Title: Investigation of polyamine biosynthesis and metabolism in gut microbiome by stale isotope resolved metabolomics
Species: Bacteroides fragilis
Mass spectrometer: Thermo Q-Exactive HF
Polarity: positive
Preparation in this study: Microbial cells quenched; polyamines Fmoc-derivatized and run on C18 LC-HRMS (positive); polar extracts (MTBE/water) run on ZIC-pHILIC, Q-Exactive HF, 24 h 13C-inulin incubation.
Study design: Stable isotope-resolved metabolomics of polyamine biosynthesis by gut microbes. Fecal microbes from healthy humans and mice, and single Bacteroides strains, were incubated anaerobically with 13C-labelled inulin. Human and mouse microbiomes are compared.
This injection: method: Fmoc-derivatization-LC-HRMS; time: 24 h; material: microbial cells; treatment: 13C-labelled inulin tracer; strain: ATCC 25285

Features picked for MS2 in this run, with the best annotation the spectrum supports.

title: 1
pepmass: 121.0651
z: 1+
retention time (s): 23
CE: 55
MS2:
	93.0705; 100.00 = C7H9+ (loss of CO)
	91.0548; 65.72 = C7H7+ (loss of CH2O)
	105.0704; 60.74
	121.0652; 56.64 = precursor
	65.0394; 52.15 = C5H5+ (loss of C3H4O)
	95.0497; 52.00 = C6H7O+ (loss of C2H2)
	79.0549; 41.09 = C6H7+ (loss of C2H2O)
	103.0548; 29.88 = C8H7+ (loss of H2O)
	92.0581; 29.17
	91.0518; 13.07
	68.0623; 12.85
	67.9959; 12.31
	87.9003; 10.52
	55.0552; 10.51 = C4H7+ (loss of C4H2O)
	67.0034; 10.49
Assignment: Composition C8H9O+; not identified further. Class: Benzene and substituted derivatives.

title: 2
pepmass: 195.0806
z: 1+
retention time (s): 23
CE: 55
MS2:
	167.0858; 100.00 = C13H11+ (loss of CO)
	195.0807; 26.56 = precursor
	165.0701; 24.44 = C13H9+ (loss of CH2O)
	177.0702; 19.58 = C14H9+ (loss of H2O)
	152.0623; 18.35 = C12H8+•
	168.0890; 7.22
	166.0787; 6.73
	176.0626; 6.52
	81.0706; 2.02
Assignment: Composition C14H11O+; not identified further.

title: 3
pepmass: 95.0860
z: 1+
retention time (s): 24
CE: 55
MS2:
	67.0550; 100.00 = C5H7+ (loss of C2H4)
	95.0861; 84.52 = precursor
	55.0551; 29.91 = C4H7+ (loss of C3H4)
	93.0705; 17.36
	65.0394; 6.62 = C5H5+ (loss of C2H6)
	62.9908; 6.05
	53.0395; 5.48 = C4H5+ (loss of C3H6)
	92.0583; 3.43
	79.0548; 3.16
	68.0582; 2.64
	91.8576; 2.52
	65.0428; 2.23
Assignment: Composition C7H11+; not identified further.

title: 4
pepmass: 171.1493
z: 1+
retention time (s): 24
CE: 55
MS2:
	72.0451; 100.00 = C3H6NO+ (loss of C6H13N)
	156.0936; 57.37
	89.0716; 38.65 = C3H9N2O+ (loss of C6H10)
	55.0551; 26.64 = C4H7+ (loss of C5H12N2O)
	83.0863; 22.45 = C6H11+ (loss of C3H8N2O)
	171.1494; 16.56 = precursor
	57.0344; 16.36 = C3H5O+ (loss of C6H14N2)
	128.0624; 13.70
	69.0707; 12.78 = C5H9+ (loss of C4H10N2O)
	155.0858; 12.54
	143.0859; 12.51
	141.0701; 9.34
	93.0580; 8.80
	115.0545; 8.03
	57.0708; 7.71 = C4H9+ (loss of C5H10N2O)
	70.9000; 5.15
	91.0552; 4.66 = C7H7+ (loss of C2H12N2O)
	70.9883; 4.22
	124.9909; 3.87
	58.9813; 3.79
	151.1758; 3.54
Assignment: C9H19N2O+; most likely C9H18N2O as [M+H]+. No structure assigned.
Ranked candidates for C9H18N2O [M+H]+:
- 3-Cyclohexyl-1,1-dimethylurea, CN(C)C(=O)NC1CCCCC1 (36%)
- none of these (64%)

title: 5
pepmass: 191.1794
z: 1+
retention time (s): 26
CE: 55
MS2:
	93.0704; 100.00 = C7H9+ (loss of C7H14)
	95.0861; 83.94 = C7H11+ (loss of C7H12)
	121.1014; 81.98 = C9H13+ (loss of C5H10)
	107.0860; 80.37 = C8H11+ (loss of C6H12)
	81.0707; 59.03 = C6H9+ (loss of C8H14)
	109.1017; 56.93 = C8H13+ (loss of C6H10)
	135.1168; 53.61 = C10H15+ (loss of C4H8)
	79.0548; 44.53 = C6H7+ (loss of C8H16)
	135.0445; 41.99
	89.0392; 37.52
	173.0237; 36.40
	145.0284; 35.55
	67.0550; 32.18 = C5H7+ (loss of C9H16)
	163.0757; 30.86
	122.1222; 29.03
	68.0505; 27.76
	67.9877; 26.29
	145.0652; 24.79
	70.9228; 22.74
	105.9609; 22.62
Assignment: Composition C14H23+; not identified further.

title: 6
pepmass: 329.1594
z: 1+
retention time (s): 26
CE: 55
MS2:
	129.0184; 100.00 = C5H5O4+
	139.0029; 33.42
	111.0082; 30.57 = C5H3O3+
	68.9979; 20.40 = C3HO2+
	304.8645; 11.18
	62.9729; 9.01
	86.9922; 7.63
	82.0435; 7.29
Assignment: Composition C16H25O7+; not identified further. Class: Carboxylic acids and derivatives.
Ranked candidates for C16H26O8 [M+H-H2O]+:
- CCCCCCCCOC(=O)CC(O)(CC(=O)OC(C)=O)C(=O)O (10%)
- CCCCOC(=O)CC(O)(CC(=O)OCCCC)C(=O)OC(C)=O (9%)
- CCCCOC(=O)CC(O)(CC(=O)OC(C)=O)C(=O)OCCCC (9%)
- 3-acetyloxycarbonyl-3-hydroxy-5-octoxy-5-oxopentanoic acid, CCCCCCCCOC(=O)CC(O)(CC(=O)O)C(=O)OC(C)=O (5%)
- CCCCC(CC)COC(=O)CC(O)(CC(=O)OC(C)=O)C(=O)O (5%)
- none of these (62%)

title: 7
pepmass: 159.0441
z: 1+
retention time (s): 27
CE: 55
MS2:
	103.0547; 100.00 = C8H7+ (loss of C2O2)
	131.0494; 51.66 = C9H7O+ (loss of CO)
	159.0443; 23.63 = precursor
	131.0859; 9.47
	105.0340; 9.05 = C7H5O+ (loss of C3H2O)
	95.0497; 8.18
	117.0704; 6.48
	143.0811; 5.88
	57.0708; 4.42
	132.0528; 4.08
	104.0580; 3.99
	72.0451; 3.91
	110.9156; 3.68
	115.0548; 3.20
	51.0719; 3.09
	87.9837; 2.97
Assignment: Composition C10H7O2+; not identified further.
Ranked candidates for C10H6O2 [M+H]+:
- 1,4-Naphthoquinone, O=C1C=CC(=O)c2ccccc21 (30%)
- 1,2-Naphthoquinone, O=C1C=Cc2ccccc2C1=O (21%)
- 3-methylideneindene-1,2-dione, C=C1C(=O)C(=O)c2ccccc21 (3%)
- none of these (46%)

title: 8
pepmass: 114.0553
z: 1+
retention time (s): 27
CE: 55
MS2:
	86.0607; 100.00 = C4H8NO+ (loss of CO)
	58.0296; 71.14 = C2H4NO+ (loss of C3H4O)
	91.0580; 57.62
	114.0554; 53.42 = precursor
	55.0551; 16.44 = C4H7+ (loss of CHNO2)
	73.0476; 15.72
	69.0708; 13.73
	67.0551; 10.20
	59.0500; 8.22 = C3H7O+ (loss of C2HNO)
	55.0187; 7.93 = C3H3O+ (loss of C2H5NO)
	69.0343; 6.32 = C4H5O+ (loss of CH3NO)
	79.0551; 6.08
	57.0345; 5.04 = C3H5O+ (loss of C2H3NO)
	73.0656; 4.58
	78.9068; 3.63
	97.0893; 3.54
	85.0111; 3.22
	99.1066; 3.20
	84.1115; 3.13
	62.9452; 3.00
Assignment: Composition C5H8NO2+; not identified further.
Ranked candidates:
- 4-(methylamino)-4-oxobutanoic acid, CNC(=O)CCC(=O)O as [M+H-H2O]+ (18%)
- N-Methylsuccinimide, CN1C(=O)CCC1=O as [M+H]+ (6%)
- none of these (76%)

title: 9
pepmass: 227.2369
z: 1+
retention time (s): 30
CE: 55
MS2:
	55.0551; 100.00 = C4H7+ (loss of C11H24O)
	57.0708; 92.24 = C4H9+ (loss of C11H22O)
	69.0706; 81.98 = C5H9+ (loss of C10H22O)
	83.0860; 56.54 = C6H11+ (loss of C9H20O)
	81.0706; 51.61 = C6H9+ (loss of C9H22O)
	143.0492; 51.07
	95.0861; 36.89 = C7H11+ (loss of C8H20O)
	115.0548; 36.72
	168.0072; 32.98
	95.0498; 32.54
	74.0348; 30.32
Assignment: C15H31O+; most likely C15H30O as [M+H]+. No structure assigned.
Ranked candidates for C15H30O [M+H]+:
- 13-methyltetradec-1-en-1-ol, CC(C)CCCCCCCCCCC=CO (23%)
- none of these (77%)

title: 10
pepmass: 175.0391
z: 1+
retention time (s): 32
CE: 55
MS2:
	129.0336; 100.00 = C9H5O+ (loss of CH2O2)
	147.0443; 52.10 = C9H7O2+ (loss of CO)
	91.0548; 42.75 = C7H7+ (loss of C3O3)
	132.0809; 19.21
	88.0221; 17.83
	119.0857; 17.60
	119.0495; 17.13 = C8H7O+ (loss of C2O2)
	133.1014; 11.84
	158.0968; 11.76
	130.0323; 10.71
	105.0701; 10.52
	118.0657; 10.24
	175.0400; 9.27 = precursor
	144.0812; 8.04
	86.0066; 7.92
	106.8566; 7.83
Assignment: Composition C10H7O3+; not identified further.

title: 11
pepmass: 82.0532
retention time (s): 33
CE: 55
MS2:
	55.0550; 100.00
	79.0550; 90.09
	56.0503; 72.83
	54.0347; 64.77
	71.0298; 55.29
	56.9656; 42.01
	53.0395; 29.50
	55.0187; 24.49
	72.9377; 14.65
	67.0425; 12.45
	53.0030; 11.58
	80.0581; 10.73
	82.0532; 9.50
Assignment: Unassigned.

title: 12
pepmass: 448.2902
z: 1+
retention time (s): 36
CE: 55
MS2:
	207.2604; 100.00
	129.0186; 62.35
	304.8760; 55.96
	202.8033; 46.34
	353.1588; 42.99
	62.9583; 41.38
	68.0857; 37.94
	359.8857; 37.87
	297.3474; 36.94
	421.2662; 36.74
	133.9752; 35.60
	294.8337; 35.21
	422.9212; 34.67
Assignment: No confident match or formula.
